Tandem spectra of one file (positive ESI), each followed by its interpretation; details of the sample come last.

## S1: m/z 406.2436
very strong: 236.149 [C10H22NO5+] / 374.217 [C18H32NO7+ loss of CH4O] / 406.244 [precursor] | strong: 388.232 [C19H34NO7+ loss of H2O] | medium: 144.102 [C7H14NO2+] / 356.207 [C18H30NO6+ loss of CH6O2] | weak: 388.143
Which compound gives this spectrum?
Tentative composition C19H36NO8+. Class: Fatty Acyls. Estimated probability 0.88. Retention time: 3.4 min.

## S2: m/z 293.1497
very strong: 293.150 [precursor] | strong: 275.139 [C15H19N2O3+ loss of H2O] | medium: 147.092 [C9H11N2+] / 233.129 [C13H17N2O2+ loss of C2H4O2] / 261.123 [C14H17N2O3+ loss of CH4O] / 275.102 | weak: 161.107 [C10H13N2+] / 191.033 [C10H7O4+] / 203.120 / 215.120 / 216.102 [C13H14NO2+ loss of C2H7NO2] / 219.070 / 229.135 / 231.114 / 231.148 [C14H19N2O+ loss of CH2O3] / 233.092 [C12H13N2O3+ loss of C3H8O] / 243.113 [C14H15N2O2+ loss of CH6O2] / 244.097 [C14H14NO3+ loss of CH7NO] / 247.110 / 247.145 / 249.122 / 249.161 / 257.091 / 257.130 / 261.088 / 275.060 / 276.089 / 276.126
Identity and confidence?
Composition C15H21N2O4+; not identified further. Estimated probability 0.98. Retention time: 3.4 min.

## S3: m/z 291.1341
very strong: 291.135 [precursor] | medium: 231.113 [C13H15N2O2+ loss of C2H4O2] / 245.130 / 259.108 [C14H15N2O3+ loss of CH4O] / 273.087 / 273.124 [C15H17N2O3+ loss of H2O] | weak: 80.050 [C5H6N+] / 84.081 [C5H10N+] / 95.049 [C6H7O+] / 97.065 [C6H9O+] / 114.055 [C5H8NO2+] / 116.070 [C5H10NO2+] / 120.081 [C8H10N+] / 126.091 [C7H12NO+] / 191.082 [C10H11N2O2+] / 203.083 / 205.097 [C11H13N2O2+ loss of C4H6O2] / 217.098 [C12H13N2O2+ loss of C3H6O2] / 229.134 [C14H17N2O+ loss of CH2O3] / 245.095 / 247.107 [C13H15N2O3+ loss of C2H4O] / 247.143 [C14H19N2O2+ loss of CO2] / 247.181 / 255.112 [C15H15N2O2+ loss of 2 H2O] / 263.137 / 273.159 / 274.073 / 274.109
Which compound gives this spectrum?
Ion C15H19N2O4+, likely [M+H]+ of C15H18N2O4; structure open. Estimated probability 0.71. Retention time: 3.4 min.
Candidates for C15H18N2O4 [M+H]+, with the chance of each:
  O=C(O)CCCNC(Cc1c[nH]c2ccccc12)C(=O)O, p=0.06
  2-(butanoylamino)-3-(5-hydroxy-1H-indol-3-yl)propanoic acid, CCCC(=O)NC(Cc1c[nH]c2ccc(O)cc12)C(=O)O, p=0.05
  other, p=0.89

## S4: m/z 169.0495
very strong: 141.054 [C7H9O3+ loss of CO] / 169.049 [precursor] | strong: 109.028 [C6H5O2+ loss of C2H4O2] / 126.031 [C6H6O3+•] | medium: 81.034 [C5H5O+ loss of C3H4O3] / 109.065 / 111.008 [C5H3O3+ loss of C3H6O]
What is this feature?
Ion C8H9O4+, likely [M+H]+ of C8H8O4; structure open. Estimated probability 0.84. Retention time: 3.4 min.
Candidates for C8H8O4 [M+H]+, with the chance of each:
  2,6-Dimethoxyquinone, COC1=CC(=O)C=C(OC)C1=O, p=0.30
  2,5-Dimethoxy-1,4-benzoquinone, COC1=CC(=O)C(OC)=CC1=O, p=0.17
  4,5-dimethoxycyclohexa-3,5-diene-1,2-dione, COC1=CC(=O)C(=O)C=C1OC, p=0.09
  3,5-dimethoxycyclohexa-3,5-diene-1,2-dione, COC1=CC(=O)C(=O)C(OC)=C1, p=0.05
  other, p=0.39

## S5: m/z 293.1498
very strong: 293.150 [precursor] | strong: 275.139 [C15H19N2O3+ loss of H2O] | medium: 178.110 [C10H14N2O+•] / 247.144 [C14H19N2O2+ loss of CH2O2] / 249.160 [C14H21N2O2+ loss of CO2] / 261.123 [C14H17N2O3+ loss of CH4O] / 275.103 | weak: 120.081 [C8H10N+] / 124.076 [C7H10NO+] / 148.112 [C10H14N+] / 177.103 [C10H13N2O+] / 202.109 / 215.120 / 216.126 / 231.116 / 231.149 [C14H19N2O+ loss of CH2O3] / 233.128 [C13H17N2O2+ loss of C2H4O2] / 243.113 [C14H15N2O2+ loss of CH6O2] / 247.109 / 249.124 [C13H17N2O3+ loss of C2H4O] / 261.089 / 275.058 / 276.130 / 278.126
Annotation?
Composition C15H21N2O4+; not identified further. Estimated probability 0.99. Retention time: 3.5 min.

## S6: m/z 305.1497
very strong: 273.123 [C15H17N2O3+ loss of CH4O] / 305.151 [precursor] | strong: 245.129 [C14H17N2O2+ loss of C2H4O2] | medium: 287.103 / 287.139 [C16H19N2O3+ loss of H2O] | weak: 203.082 [C11H11N2O2+] / 255.113 [C15H15N2O2+ loss of CH6O2] / 259.107 [C14H15N2O3+ loss of C2H6O] / 259.145 [C15H19N2O2+ loss of CH2O2] / 261.161
Annotation?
Composition C16H21N2O4+; not identified further. Estimated probability 0.99. Retention time: 3.5 min.

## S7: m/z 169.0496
very strong: 141.054 [C7H9O3+ loss of CO] / 169.049 [precursor] | strong: 109.028 [C6H5O2+ loss of C2H4O2] | medium: 81.034 [C5H5O+ loss of C3H4O3] / 111.008 [C5H3O3+ loss of C3H6O] / 126.031 [C6H6O3+•] | weak: 109.065 / 154.026
What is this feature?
Ion C8H9O4+, likely [M+H]+ of C8H8O4; structure open. Estimated probability 0.84. Retention time: 3.5 min.
Candidates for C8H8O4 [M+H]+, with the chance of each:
  2,6-Dimethoxyquinone, COC1=CC(=O)C=C(OC)C1=O, p=0.30
  2,5-Dimethoxy-1,4-benzoquinone, COC1=CC(=O)C(OC)=CC1=O, p=0.17
  4,5-dimethoxycyclohexa-3,5-diene-1,2-dione, COC1=CC(=O)C(=O)C=C1OC, p=0.09
  3,5-dimethoxycyclohexa-3,5-diene-1,2-dione, COC1=CC(=O)C(=O)C(OC)=C1, p=0.05
  other, p=0.39

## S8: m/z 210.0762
very strong: 192.065 [C10H10NO3+ loss of H2O] / 210.076 [precursor] | strong: 162.055 [C9H8NO2+ loss of CH4O2] | medium: 100.076 / 121.028 [C7H5O2+ loss of C3H7NO2] / 140.107 / 164.107 / 168.102 / 182.117 / 192.101
Annotation?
Ion C10H12NO4+, likely [M+H]+ of C10H11NO4; structure open. Estimated probability 0.75. Retention time: 3.6 min.

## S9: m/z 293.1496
very strong: 275.139 [C15H19N2O3+ loss of H2O] / 293.150 [precursor] | medium: 229.135 / 247.146 / 275.104 | weak: 257.128 [C15H17N2O2+ loss of 2 H2O] / 261.124 [C14H17N2O3+ loss of CH4O]
What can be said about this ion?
Composition C15H21N2O4+; not identified further. Estimated probability 1.00. Retention time: 3.6 min.

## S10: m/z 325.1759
very strong: 325.176 [precursor] | strong: 251.139 [C13H19N2O3+ loss of C3H6O2] / 266.162 [C14H22N2O3+•] | medium: 310.152 [C15H22N2O5+•] | weak: 171.089 / 193.134 [C11H17N2O+] / 197.092 [C9H13N2O3+] / 235.145 [C13H19N2O2+ loss of C3H6O3] / 295.129 [C14H19N2O5+ loss of C2H6] / 307.167
What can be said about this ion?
Tentative composition C16H25N2O5+. Estimated probability 0.69. Retention time: 3.6 min.

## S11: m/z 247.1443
very strong: 229.134 [C14H17N2O+ loss of H2O] / 247.144 [precursor] | medium: 186.115 / 201.139 [C13H17N2+ loss of CH2O2] | weak: 214.110 / 229.097
Which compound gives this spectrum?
Composition C14H19N2O2+; not identified further. Estimated probability 1.00. Retention time: 3.8 min.

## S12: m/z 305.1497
very strong: 273.123 [C15H17N2O3+ loss of CH4O] / 305.150 [precursor] | medium: 207.101 [C12H15O3+ loss of C4H6N2O] / 213.104 / 214.110 [C13H14N2O+•] / 221.117 [C13H17O3+ loss of C3H4N2O] / 245.128 [C14H17N2O2+ loss of C2H4O2] / 263.164 / 287.103 / 287.139 [C16H19N2O3+ loss of H2O] | weak: 232.098 [C13H14NO3+ loss of C3H7NO] / 245.091 [C13H13N2O3+ loss of C3H8O] / 259.107 [C14H15N2O3+ loss of C2H6O] / 259.148 / 261.160 [C15H21N2O2+ loss of CO2] / 287.172
Annotation?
Composition C16H21N2O4+; not identified further. Estimated probability 0.99. Retention time: 3.9 min.

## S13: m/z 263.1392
very strong: 202.123 [C13H16NO+ loss of CH3NO2] / 263.140 [precursor] | strong: 231.113 [C13H15N2O2+ loss of CH4O] | medium: 116.071 [C5H10NO2+] / 120.081 [C8H10N+] / 160.076 [C10H10NO+] / 161.071 [C9H9N2O+] / 173.083 / 203.083 / 220.109 / 245.092 / 245.128 [C14H17N2O2+ loss of H2O] / 246.087 | weak: 95.049 [C6H7O+] / 147.080 [C10H11O+] / 157.101 [C12H13+] / 161.096 [C11H13O+] / 171.055 / 177.102 [C10H13N2O+ loss of C4H6O2] / 201.139 [C13H17N2+ loss of CH2O3] / 203.119 [C12H15N2O+ loss of C2H4O2] / 217.134 [C13H17N2O+ loss of CH2O2] / 221.130 / 231.080 / 246.113 [C14H16NO3+ loss of NH3]
Which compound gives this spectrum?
Ion C14H19N2O3+, likely [M+H]+ of C14H18N2O3; structure open. Estimated probability 0.87. Retention time: 3.9 min.

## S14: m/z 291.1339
very strong: 291.134 [precursor] | strong: 273.123 [C15H17N2O3+ loss of H2O] | medium: 245.128 [C14H17N2O2+ loss of CH2O2] / 259.107 [C14H15N2O3+ loss of CH4O] / 273.066 / 273.088 / 273.158 | weak: 109.065 [C7H9O+] / 126.091 [C7H12NO+] / 131.049 [C9H7O+] / 134.060 [C8H8NO+] / 157.101 [C12H13+] / 166.086 [C9H12NO2+] / 188.107 [C12H14NO+] / 205.098 [C11H13N2O2+ loss of C4H6O2] / 217.100 / 230.191 / 231.076 [C12H11N2O3+ loss of C3H8O] / 231.112 [C13H15N2O2+ loss of C2H4O2] / 245.092 [C13H13N2O3+ loss of C2H6O] / 246.112 [C14H16NO3+ loss of CH3NO] / 247.108 [C13H15N2O3+ loss of C2H4O] / 247.145 [C14H19N2O2+ loss of CO2] / 255.112 [C15H15N2O2+ loss of 2 H2O] / 259.138 / 263.139 [C14H19N2O3+ loss of CO] / 274.108 / 274.144
Annotation?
Composition C15H19N2O4+; not identified further. Estimated probability 0.99. Retention time: 3.9 min.

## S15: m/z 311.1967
very strong: 311.197 [precursor] | strong: 89.060 / 99.044 [C5H7O2+] / 103.075 [C5H11O2+] / 131.070 [C6H11O3+] / 264.147 [C14H20N2O3+•] | medium: 75.044 [C3H7O2+] / 83.049 [C5H7O+] / 97.065 [C6H9O+] / 101.060 [C5H9O2+] / 109.065 [C7H9O+] / 125.060 [C7H9O2+] / 133.086 / 159.065 [C7H11O4+] / 161.096 [C11H13O+] / 167.127 / 177.091 [C11H13O2+] / 191.091 / 205.085 / 219.099 / 247.094 / 275.091 / 275.128 / 279.170 [C15H23N2O3+ loss of CH4O] / 293.111 / 293.144 / 293.186 [C16H25N2O3+ loss of H2O] | weak: 265.108
Best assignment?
Ion C16H27N2O4+, likely [M+H]+ of C16H26N2O4; structure open. Estimated probability 0.78. Retention time: 4.0 min.

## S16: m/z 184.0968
very strong: 124.076 [C7H10NO+ loss of C2H4O2] / 184.097 [precursor] | strong: 138.091 [C8H12NO+ loss of CH2O2] / 166.086 [C9H12NO2+ loss of H2O] | medium: 96.081 [C6H10N+ loss of C3H4O3] / 110.060 [C6H8NO+ loss of C3H6O2] / 122.096 [C8H12N+ loss of CH2O3]
Annotation?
Ion C9H14NO3+, likely [M+H]+ of C9H13NO3; structure open. Estimated probability 0.92. Retention time: 4.0 min.
Candidates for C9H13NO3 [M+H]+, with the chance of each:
  CC1(C)OC(=O)C2C(=O)NCCC21, p=0.07
  O=C(O)CC12CCCN1C(=O)CC2 (in silico), p=0.04
  other, p=0.89

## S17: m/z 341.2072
very strong: 144.102 [C7H14NO2+] / 170.118 [C9H16NO2+] | strong: 98.096 [C6H12N+] / 341.207 [precursor] | medium: 89.060 / 103.075 [C5H11O2+] / 116.107 [C6H14NO+] / 124.112 [C8H14N+] / 133.086 / 195.101 [C11H15O3+] / 295.202 [C16H27N2O3+ loss of CH2O2] / 323.108
Which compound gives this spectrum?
[M+H]+ of C17H28N2O5: Perindoprilat, CCCC(NC(C)C(=O)N1C(C(=O)O)CC2CCCCC21)C(=O)O, or an isomer much like it. Class: Carboxylic acids and derivatives. Estimated probability 0.94. Retention time: 4.0 min.
Candidates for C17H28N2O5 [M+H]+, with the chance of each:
  Perindoprilat, CCCC(NC(C)C(=O)N1C(C(=O)O)CC2CCCCC21)C(=O)O, p=0.94
  other, p=0.06

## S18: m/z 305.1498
very strong: 305.150 [precursor] | strong: 229.134 [C14H17N2O+ loss of C2H4O3] / 273.123 [C15H17N2O3+ loss of CH4O] / 287.139 [C16H19N2O3+ loss of H2O] | medium: 227.119 / 245.129 [C14H17N2O2+ loss of C2H4O2] / 287.102 | weak: 109.065 [C7H9O+] / 150.055 [C8H8NO2+] / 179.118 [C10H15N2O+] / 231.112 / 255.113 [C15H15N2O2+ loss of CH6O2] / 259.111 / 259.146 / 261.160 [C15H21N2O2+ loss of CO2] / 287.173
Annotation?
Composition C16H21N2O4+; not identified further. Estimated probability 0.99. Retention time: 4.0 min.

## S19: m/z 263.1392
very strong: 231.113 [C13H15N2O2+ loss of CH4O] / 263.139 [precursor] | strong: 116.071 [C5H10NO2+] / 120.081 [C8H10N+] / 245.128 [C14H17N2O2+ loss of H2O] | medium: 203.118 [C12H15N2O+ loss of C2H4O2] / 245.092 | weak: 87.044 [C4H7O2+] / 216.089 / 217.098 [C12H13N2O2+ loss of C2H6O] / 245.045 / 245.166
What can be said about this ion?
Composition C14H19N2O3+; not identified further. Estimated probability 0.99. Retention time: 4.0 min.

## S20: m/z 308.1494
very strong: 290.139 [C16H20NO4+ loss of H2O] | strong: 244.133 [C15H18NO2+ loss of CH2O2 + H2O] / 308.150 [precursor] | medium: 124.039 [C6H6NO2+] / 138.055 [C7H8NO2+] / 272.128 [C16H18NO3+ loss of 2 H2O] | weak: 206.045 [C10H8NO4+] / 262.143 [C15H20NO3+ loss of CH2O2]
Annotation?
Ion C16H22NO5+, likely [M+H]+ of C16H21NO5; structure open. Estimated probability 0.92. Retention time: 4.1 min.

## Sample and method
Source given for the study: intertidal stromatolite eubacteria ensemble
Mass spectrometer: Q Exactive
Run details: setting: stromatolite barrage pool; material: pool water (dissolved organic matter); method: C18 reverse phase, positive ESI, Q Exactive; site: S6
Title: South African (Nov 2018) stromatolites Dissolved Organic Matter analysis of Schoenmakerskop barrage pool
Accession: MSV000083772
